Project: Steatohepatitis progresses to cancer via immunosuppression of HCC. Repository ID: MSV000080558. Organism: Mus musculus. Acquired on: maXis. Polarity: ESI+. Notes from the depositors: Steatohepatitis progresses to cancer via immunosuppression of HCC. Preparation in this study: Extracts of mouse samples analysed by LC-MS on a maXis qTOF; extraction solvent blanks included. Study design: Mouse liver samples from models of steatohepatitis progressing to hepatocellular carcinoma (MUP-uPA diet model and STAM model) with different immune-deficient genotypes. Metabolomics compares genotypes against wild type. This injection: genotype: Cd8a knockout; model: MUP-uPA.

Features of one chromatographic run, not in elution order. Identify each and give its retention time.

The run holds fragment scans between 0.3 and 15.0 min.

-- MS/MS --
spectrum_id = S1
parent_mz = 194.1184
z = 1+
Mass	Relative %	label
194.118	100	C11H16NO2+ precursor
151.109	11
149.017	13
135.045	54	C8H7O2+ (C3H9N lost)
118.942	12
89.059	10
Composition C11H16NO2+; not identified further. Observed at 7.5 min.

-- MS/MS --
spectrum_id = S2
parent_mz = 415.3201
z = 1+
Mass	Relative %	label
415.323	67	C27H43O3+ precursor
413.306	11
413.265	16
399.325	10
398.319	20	C27H42O2+•
398.278	8
397.310	100	C27H41O2+ (H2O lost)
358.290	12
357.274	12
355.265	9	C24H35O2+ (C3H8O lost)
339.227	10
297.093	9
239.176	11
213.165	11	C16H21+
199.162	10
173.134	9	C13H17+
171.120	8
159.113	10
149.124	9
145.102	14	C11H13+
121.098	13
119.085	8	C9H11+
Composition C27H43O3+; not identified further. Observed at 5.8 min.

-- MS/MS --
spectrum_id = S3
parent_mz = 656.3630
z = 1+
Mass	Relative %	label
656.368	100	C34H50N5O8+ precursor
654.826	6
638.352	7	C34H48N5O7+ (H2O lost)
538.318	7
537.304	22
509.328	5
396.216	10	C24H30NO4+
378.205	6
375.251	6
374.247	18	C26H32NO+
283.131	14
277.156	8	C15H21N2O3+
262.160	10	C19H20N+
261.161	57	C15H21N2O2+
249.163	27	C19H21+
234.169	7
233.165	54	C14H21N2O+
186.100	4	C6H12N5O2+
136.075	28	C8H10NO+
121.084	8
120.082	35
86.095	10
C34H50N5O8+; most likely C34H49N5O8 as [M+H]+. No structure assigned. Observed at 3.6 min.
Candidates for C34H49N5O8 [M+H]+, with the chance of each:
- 0.11 CC(C)CC(NC(=O)C(N)Cc1ccccc1)C(=O)NC(CC(C)C)C(=O)NC(Cc1ccc(O)cc1)C(=O)NC(C(=O)O)C(C)O (in silico)
- 0.89 something else

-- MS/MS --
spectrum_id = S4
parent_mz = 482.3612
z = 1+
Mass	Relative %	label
482.362	100	C24H53NO6P+ precursor
480.345	29
462.301	3
340.290	2
339.290	6
313.274	2
240.101	3
185.078	2
184.074	22	C5H15NO4P+
181.026	2	C5H10O5P+
166.062	2
125.000	8	C2H6O4P+
121.102	1
105.110	1
104.106	30	C5H14NO+
86.097	4
[M+H]+ of C24H52NO6P. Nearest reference: LPC O-16:0; the fit is partial. Observed at 7.7 min.

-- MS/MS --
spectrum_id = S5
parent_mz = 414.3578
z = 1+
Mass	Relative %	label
412.269	4
397.360	14
396.350	100	C24H46NO3+ (H2O lost)
394.719	4
381.323	5
357.240	6
312.187	7
311.187	6
293.176	4
273.906	5
272.119	4
271.270	4
253.140	6
231.147	7
223.092	5
213.038	5
210.963	5
185.131	6
143.102	6
132.102	43	C6H14NO2+
109.065	6	C7H9O+
86.095	36
Composition C24H48NO4+; not identified further. Observed at 8.7 min.

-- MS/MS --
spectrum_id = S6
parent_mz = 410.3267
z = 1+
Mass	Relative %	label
408.306	10
391.281	7
375.292	18	C24H39O3+ (H2O + NH3 lost)
374.267	6
358.284	29
357.280	100	C24H37O2+ (2 H2O + NH3 lost)
347.247	6
339.271	6	C24H35O+ (H9NO3 lost)
337.258	8
330.235	8
329.243	15
233.157	6
229.194	7
201.165	9
195.140	9
175.148	10	C13H19+
163.148	10	C12H19+
161.139	7
135.120	7
133.100	9
109.100	7
81.070	7	C6H9+
Composition C24H44NO4+; not identified further. Observed at 6.8 min.
Candidates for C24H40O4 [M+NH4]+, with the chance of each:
- 0.08 ChenoDeoxyCholic acid, CC(CCC(=O)O)C1CCC2C3C(O)CC4CC(O)CCC4(C)C3CCC12C
- 0.06 Hyodeoxycholic acid, CC(CCC(=O)O)C1CCC2C3CC(O)C4CC(O)CCC4(C)C3CCC12C
- 0.04 Deoxycholic acid, CC(CCC(=O)O)C1CCC2C3CCC4CC(O)CCC4(C)C3CC(O)C12C
- 0.03 CC(CC(=O)O)C1CCC2C3CC(O)CC4CC(O)CCC4(C)C3CCC12C
- 0.03 Isodeoxycholic acid, CC(CCC(=O)O)C1CCC2C3C(O)CC4CCCCC4(C)C3CC(O)C12C
- 0.76 something else

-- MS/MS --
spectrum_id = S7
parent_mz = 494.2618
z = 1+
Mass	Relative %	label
494.263	82	C23H36N5O7+ precursor
492.254	31
492.190	13
491.246	38
474.227	9
369.655	8
363.163	44
336.188	18	C12H26N5O6+
335.180	27
317.167	11	C12H23N5O5+•
280.166	8	C14H22N3O3+
247.085	8
243.081	9	C18H11O+
219.125	8	C11H15N4O+
205.099	40
198.088	33	C8H12N3O3+
177.103	34	C10H13N2O+
152.078	8
141.066	16	C6H9N2O2+
136.076	20	C8H10NO+
120.081	100	C8H10N+
86.095	27
C23H36N5O7+; most likely C23H35N5O7 as [M+H]+. No structure assigned. Observed at 2.9 min.

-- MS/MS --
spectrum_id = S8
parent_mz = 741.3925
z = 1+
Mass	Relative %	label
741.393	100	C36H53N8O9+ precursor
558.280	5	C29H40N3O8+
557.271	24
556.290	6
555.290	13
442.210	6
372.173	6
371.175	29
353.162	7
301.164	4
285.143	4
284.141	23
282.181	6	C14H24N3O3+
274.140	13
257.149	3
256.144	11	C15H18N3O+
242.111	3
187.110	11	C11H13N3+•
185.129	4	C9H17N2O2+
185.095	5	C11H11N3+•
159.093	4	C10H11N2+
125.068	5
C36H53N8O9+; most likely C36H52N8O9 as [M+H]+. No structure assigned. Observed at 3.3 min.
Candidates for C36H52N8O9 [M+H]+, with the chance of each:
- 0.12 CCC(C)C(NC(=O)C(C)N)C(=O)N1CCCC1C(=O)NC(Cc1c[nH]c2ccccc12)C(=O)NC(CO)C(=O)N1CCCC1C(=O)NC(C)C(=O)O (in silico)
- 0.88 something else

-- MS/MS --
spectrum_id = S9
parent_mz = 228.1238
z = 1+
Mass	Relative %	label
228.121	11	C11H18NO4+ precursor
221.044	6
211.081	8
210.085	5
205.021	5
185.056	12
183.120	17
183.087	8
182.118	100	C10H16NO2+ (CH2O2 lost)
181.109	10
180.999	9
176.019	7
167.060	5
166.974	5
144.016	11
143.997	6
140.105	5
138.054	8	C7H8NO2+ (C4H10O2 lost)
134.996	9
126.056	11	C6H8NO2+
114.058	6
Composition C11H18NO4+; not identified further. Class: Carboxylic acids and derivatives. Observed at 3.3 min.

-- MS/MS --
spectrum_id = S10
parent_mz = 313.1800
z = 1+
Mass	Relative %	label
313.181	32	C20H25O3+ precursor
311.292	13
303.091	7
299.171	8
277.215	10
268.178	11
267.175	100	C19H23O+ (CH2O2 lost)
265.247	9
259.134	7	C16H19O3+ (C4H6 lost)
247.244	13
232.128	7
212.144	8
211.109	34
199.108	9
197.093	11
181.102	9	C14H13+
169.099	9
147.124	7
147.086	9
111.080	8	C7H11O+
105.074	7
99.084	8
Composition C20H25O3+; not identified further. Observed at 4.0 min.

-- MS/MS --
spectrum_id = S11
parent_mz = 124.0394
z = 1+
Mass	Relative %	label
124.040	100	C6H6NO2+ precursor
121.035	5
78.035	5	C5H4N+ (CH2O2 lost)
C6H6NO2+; most likely C6H5NO2 as [M+H]+. No structure assigned. Observed at 8.2 min.
Candidates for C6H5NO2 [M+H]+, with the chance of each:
- 0.22 Picolinic acid, O=C(O)c1ccccn1
- 0.78 something else

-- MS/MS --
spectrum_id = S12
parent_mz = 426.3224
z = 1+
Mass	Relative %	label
426.322	28	C24H44NO5+ precursor
412.226	3
411.220	5
401.253	3
391.283	9	C24H39O4+ (H2O + NH3 lost)
374.275	12
373.274	71	C24H37O3+ (2 H2O + NH3 lost)
357.271	3
356.266	20
355.264	100	C24H35O2+ (H9NO3 lost)
337.254	9	C24H33O+ (H11NO4 lost)
247.167	3
245.154	4
241.195	3
239.178	3
227.179	4
213.168	8
161.133	5	C12H17+
159.118	3
147.121	3
145.102	4
121.099	3
[M+NH4]+ of C24H40O5: cholic acid, CC(CCC(=O)O)C1CCC2C3C(O)CC4CC(O)CCC4(C)C3CC(O)C12C, or an isomer much like it. Observed at 5.6 min.
Candidates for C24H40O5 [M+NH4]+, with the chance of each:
- 0.44 cholic acid, CC(CCC(=O)O)C1CCC2C3C(O)CC4CC(O)CCC4(C)C3CC(O)C12C
- 0.10 Muricholic acid, CC(CCC(=O)O)C1CCC2C3C(O)C(O)C4CC(O)CCC4(C)C3CCC12C
- 0.07 CC(CCC(=O)O)C1C(O)CC2C3C(O)CC4CCCCC4(C)C3CC(O)C21C
- 0.05 CC(CCC(=O)O)C1CC(O)C2C3CCC4CC(O)CCC4(C)C3C(O)CC12C
- 0.04 1,3,12-Trihydroxycholan-24-oic acid, CC(CCC(=O)O)C1CCC2C3CCC4CC(O)CC(O)C4(C)C3CC(O)C12C
- 0.30 something else

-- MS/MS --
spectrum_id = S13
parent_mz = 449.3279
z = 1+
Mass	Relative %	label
447.275	72
447.179	12
432.323	22	C27H44O4+•
431.316	51	C27H43O4+ (H2O lost)
418.252	8
414.302	13
413.305	100	C27H41O3+ (2 H2O lost)
411.284	11
402.261	7
373.278	8
360.186	7
305.305	8
269.157	10
253.198	10
241.203	9
239.182	13
231.172	9
213.164	12	C16H21+
159.118	11
145.100	8
110.057	7
99.082	10
Composition C27H45O5+; not identified further. Class: Steroids and steroid derivatives. Observed at 5.0 min.

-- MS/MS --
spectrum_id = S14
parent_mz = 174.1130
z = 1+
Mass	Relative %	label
174.114	44	C8H16NO3+ precursor
167.976	8
156.100	10
151.937	6
150.014	46
149.973	7
149.020	7
132.101	29	C6H14NO2+ (C2H2O lost)
132.006	23
129.111	7
128.107	100	C7H14NO+ (CH2O2 lost)
128.082	9
106.990	7
86.096	67	C5H12N+ (C3H4O3 lost)
C8H16NO3+; most likely C8H15NO3 as [M+H]+. No structure assigned. Class: Carboxylic acids and derivatives. Observed at 2.4 min.
Candidates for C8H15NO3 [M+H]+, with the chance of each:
- 0.18 N-acetyl-l-leucine, CC(=O)NC(CC(C)C)C(=O)O
- 0.12 N-Acetyl-allo-isoleucine, CCC(C)C(NC(C)=O)C(=O)O
- 0.10 N-acetyl-d-norleucine, CCCCC(NC(C)=O)C(=O)O
- 0.60 something else

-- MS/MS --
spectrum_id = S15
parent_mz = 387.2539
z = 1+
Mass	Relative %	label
387.255	100	C24H35O4+ precursor
385.279	5
371.253	3
369.245	41	C24H33O3+ (H2O lost)
352.239	4
351.230	6	C24H31O2+ (2 H2O lost)
312.205	5
311.200	9	C21H27O2+ (C3H8O2 lost)
268.181	4
225.175	4
223.146	4
215.142	3
210.139	6
195.116	8	C15H15+
183.115	5
173.096	3	C12H13O+
171.117	3	C13H15+
169.099	3
157.101	5	C12H13+
155.086	8	C12H11+
141.069	3
131.085	3	C10H11+
Composition C24H35O4+; not identified further. Observed at 5.8 min.

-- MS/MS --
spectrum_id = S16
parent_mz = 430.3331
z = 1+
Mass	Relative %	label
430.331	48	C27H44NO3+ precursor
428.338	5
427.335	6
384.328	6	C26H42NO+ (CH2O2 lost)
355.219	5
351.294	6
248.250	6
229.193	6
210.996	6
197.017	7
184.069	6
167.090	19
167.056	7
166.085	100	C9H12NO2+
161.060	6	C10H9O2+
149.058	8
131.046	5
121.101	7	C9H13+
121.084	9
120.080	77
104.071	10	C4H10NO2+
85.029	5	C4H5O2+
Composition C27H44NO3+; not identified further. Observed at 10.4 min.

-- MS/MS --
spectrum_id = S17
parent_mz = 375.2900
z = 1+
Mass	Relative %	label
358.288	24	C24H38O2+•
357.281	100	C24H37O2+ (H2O lost)
355.266	19
353.198	6
337.249	7
309.257	16	C23H33+ (CH6O3 lost)
269.192	5
247.174	6
234.048	6
215.182	6
207.139	7	C13H19O2+
201.168	7
181.126	6
175.149	6	C13H19+
163.148	6	C12H19+
162.140	6
151.115	8
149.133	6	C11H17+
147.120	10
137.130	6
121.101	11	C9H13+
93.070	5	C7H9+
Composition C24H39O3+; not identified further. Observed at 6.7 min.

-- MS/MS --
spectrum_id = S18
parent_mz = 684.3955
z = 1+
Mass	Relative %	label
684.394	100	C36H54N5O8+ precursor
682.327	4
681.812	6
666.385	7	C36H52N5O7+ (H2O lost)
538.312	5
537.307	23	C30H41N4O5+
509.314	5
424.247	4
406.227	3
375.243	3	C25H31N2O+
374.246	19
311.160	16	C15H23N2O5+
293.153	4	C20H21O2+
262.162	6
261.161	34	C15H21N2O2+
249.162	9
234.169	3
233.166	32	C14H21N2O+
148.097	10	C6H14NO3+
136.076	10	C8H10NO+
120.081	12	C8H10N+
86.097	4	C5H12N+
C36H54N5O8+; most likely C36H53N5O8 as [M+H]+. No structure assigned. Class: Carboxylic acids and derivatives. Observed at 4.2 min.

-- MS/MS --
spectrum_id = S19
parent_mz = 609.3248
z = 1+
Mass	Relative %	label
609.322	100
606.312	10
492.247	19	C23H34N5O7+
391.199	20
381.257	6
293.140	15
292.130	79	C14H18N3O4+
275.100	8
268.193	7
265.141	8
264.135	8	C13H18N3O3+
240.175	10	C17H22N+
230.086	6
219.139	11	C14H19O2+
202.088	11	C12H12NO2+
201.138	10	C13H17N2+
201.121	11
183.112	10	C7H13N5O+•
181.098	46	C9H13N2O2+
155.085	15	C12H11+
137.079	7
136.076	50	C8H10NO+
C28H45N6O9+; most likely C28H44N6O9 as [M+H]+. No structure assigned. Class: Carboxylic acids and derivatives. Observed at 2.6 min.
Candidates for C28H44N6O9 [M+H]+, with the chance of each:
- 0.09 CC(C)C(NC(=O)C(NC(=O)C(NC(=O)C(CCC(N)=O)NC(=O)C(N)Cc1ccc(O)cc1)C(C)C)C(C)O)C(=O)O (in silico)
- 0.03 CC(C)C(NC(=O)C(CCC(N)=O)NC(=O)C(N)Cc1ccc(O)cc1)C(=O)NC(C(=O)NC(C(=O)O)C(C)O)C(C)C (in silico)
- 0.88 something else
